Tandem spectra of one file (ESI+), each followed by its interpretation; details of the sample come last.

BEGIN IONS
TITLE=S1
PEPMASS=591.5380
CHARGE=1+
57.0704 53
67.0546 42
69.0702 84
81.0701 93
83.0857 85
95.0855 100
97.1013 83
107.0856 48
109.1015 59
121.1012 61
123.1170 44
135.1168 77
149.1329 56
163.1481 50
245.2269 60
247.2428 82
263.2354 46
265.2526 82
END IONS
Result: Likely formula C38H72O5 ([M+H-H2O]+, ion C38H71O4+). Confidence 0.92. tR 6.6 min.
Annotated peaks: m/z 265.2526 C18H33O+; m/z 263.2354 C18H31O+; m/z 247.2428 C18H31+; m/z 245.2269 C18H29+; m/z 163.1481 C12H19+; m/z 149.1329 C11H17+; m/z 135.1168 C10H15+; m/z 123.1170 C9H15+; m/z 109.1015 C8H13+; m/z 107.0856 C8H11+; m/z 97.1013 C7H13+; m/z 95.0855 C7H11+; m/z 83.0857 C6H11+; m/z 81.0701 C6H9+; m/z 69.0702 C5H9+; m/z 67.0546 C5H7+; m/z 57.0704 C4H9+

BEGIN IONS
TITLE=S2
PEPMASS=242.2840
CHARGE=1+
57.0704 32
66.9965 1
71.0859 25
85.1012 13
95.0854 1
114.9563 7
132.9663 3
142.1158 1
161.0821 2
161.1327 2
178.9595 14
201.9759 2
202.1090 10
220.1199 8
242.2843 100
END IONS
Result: The ion is C16H36N+. Class: Organonitrogen compounds. Confidence 1.00. tR 6.6 min.
Annotated peaks: m/z 242.2843 C16H36N+ (precursor); m/z 85.1012 C6H13+; m/z 71.0859 C5H11+; m/z 57.0704 C4H9+

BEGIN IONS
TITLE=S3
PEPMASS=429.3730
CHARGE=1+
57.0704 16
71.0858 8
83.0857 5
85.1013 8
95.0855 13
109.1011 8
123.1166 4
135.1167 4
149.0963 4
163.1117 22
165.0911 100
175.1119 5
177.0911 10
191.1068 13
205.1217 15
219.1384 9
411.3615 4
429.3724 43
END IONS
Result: The ion is C29H49O2+. Confidence 0.99. tR 6.6 min.
Annotated peaks: m/z 429.3724 C29H49O2+ (precursor); m/z 411.3615 C29H47O+; m/z 219.1384 C14H19O2+; m/z 205.1217 C13H17O2+; m/z 191.1068 C12H15O2+; m/z 177.0911 C11H13O2+; m/z 175.1119 C12H15O+; m/z 165.0911 C10H13O2+; m/z 163.1117 C11H15O+; m/z 135.1167 C10H15+; m/z 109.1011 C8H13+; m/z 95.0855 C7H11+; m/z 85.1013 C6H13+; m/z 83.0857 C6H11+; m/z 71.0858 C5H11+; m/z 57.0704 C4H9+

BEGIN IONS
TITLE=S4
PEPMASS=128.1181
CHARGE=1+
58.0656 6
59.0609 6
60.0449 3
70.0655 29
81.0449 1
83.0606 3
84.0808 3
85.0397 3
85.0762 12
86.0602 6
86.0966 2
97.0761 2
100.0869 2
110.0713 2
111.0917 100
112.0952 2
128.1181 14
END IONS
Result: The ion is C6H14N3+. Confidence 1.00. tR 6.7 min.
Annotated peaks: m/z 128.1181 C6H14N3+ (precursor); m/z 111.0917 C6H11N2+; m/z 85.0762 C4H9N2+; m/z 70.0655 C4H8N+; m/z 59.0609 C2H7N2+; m/z 58.0656 C3H8N+
Possible structures for C6H13N3 [M+H]+ (probability): 2-(2-methyl-4,5-dihydroimidazol-1-yl)ethanamine, CC1=NCCN1CCN (0.10); not listed (0.90)

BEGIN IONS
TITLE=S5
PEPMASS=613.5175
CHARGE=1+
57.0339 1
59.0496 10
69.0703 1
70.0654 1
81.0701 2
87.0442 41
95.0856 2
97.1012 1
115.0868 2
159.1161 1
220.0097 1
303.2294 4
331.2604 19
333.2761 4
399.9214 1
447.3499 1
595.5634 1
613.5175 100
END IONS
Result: The ion is C38H70NaO4+. This ion alone may not settle the call. Confidence 0.96. tR 6.7 min.
Annotated peaks: m/z 613.5175 C38H70NaO4+ (precursor); m/z 333.2761 C20H38NaO2+; m/z 331.2604 C20H36NaO2+; m/z 303.2294 C18H32NaO2+; m/z 95.0856 C7H11+; m/z 87.0442 C4H7O2+; m/z 81.0701 C6H9+; m/z 59.0496 C3H7O+

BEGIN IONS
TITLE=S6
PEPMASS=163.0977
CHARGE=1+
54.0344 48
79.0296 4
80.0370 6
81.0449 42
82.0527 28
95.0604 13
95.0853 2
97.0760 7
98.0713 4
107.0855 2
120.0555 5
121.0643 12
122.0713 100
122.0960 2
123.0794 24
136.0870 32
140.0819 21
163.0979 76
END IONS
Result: The ion is C8H11N4+. Confidence 1.00. tR 6.7 min.
Annotated peaks: m/z 163.0979 C8H11N4+ (precursor); m/z 136.0870 C7H10N3+; m/z 123.0794 C6H9N3+•; m/z 122.0713 C6H8N3+; m/z 121.0643 C6H7N3+•; m/z 120.0555 C6H6N3+; m/z 98.0713 C4H8N3+; m/z 97.0760 C5H9N2+; m/z 95.0604 C5H7N2+; m/z 81.0449 C4H5N2+; m/z 54.0344 C3H4N+

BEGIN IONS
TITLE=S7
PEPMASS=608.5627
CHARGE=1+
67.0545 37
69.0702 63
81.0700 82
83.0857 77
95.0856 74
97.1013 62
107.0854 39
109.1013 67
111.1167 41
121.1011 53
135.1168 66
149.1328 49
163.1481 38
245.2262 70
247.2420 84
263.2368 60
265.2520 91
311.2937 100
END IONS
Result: The ion is C38H74NO4+. Confidence 0.99. tR 6.7 min.
Annotated peaks: m/z 311.2937 C20H39O2+; m/z 265.2520 C18H33O+; m/z 263.2368 C18H31O+; m/z 247.2420 C18H31+; m/z 245.2262 C18H29+; m/z 163.1481 C12H19+; m/z 149.1328 C11H17+; m/z 135.1168 C10H15+; m/z 111.1167 C8H15+; m/z 109.1013 C8H13+; m/z 107.0854 C8H11+; m/z 97.1013 C7H13+; m/z 95.0856 C7H11+; m/z 83.0857 C6H11+; m/z 81.0700 C6H9+; m/z 69.0702 C5H9+; m/z 67.0545 C5H7+

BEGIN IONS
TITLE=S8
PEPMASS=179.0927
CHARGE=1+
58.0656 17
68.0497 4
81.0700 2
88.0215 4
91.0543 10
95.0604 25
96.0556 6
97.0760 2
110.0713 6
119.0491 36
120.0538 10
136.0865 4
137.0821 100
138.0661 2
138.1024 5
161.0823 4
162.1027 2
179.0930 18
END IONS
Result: The ion is C8H11N4O+. Confidence 0.99. tR 6.7 min.
Annotated peaks: m/z 179.0930 C8H11N4O+ (precursor); m/z 137.0821 C6H9N4+; m/z 136.0865 C7H10N3+; m/z 110.0713 C5H8N3+; m/z 96.0556 C4H6N3+; m/z 95.0604 C5H7N2+; m/z 68.0497 C4H6N+; m/z 58.0656 C3H8N+

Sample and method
Source: Homo sapiens
MS platform: Q Exactive
This injection: clinical group: healthy; material: anal region; method: C18 positive ESI, Q Exactive; extract: ethanol-water (9:1)
Title: Amerindians UrbanizationGradient
Tags: feces, urine, skin, urban
Accession: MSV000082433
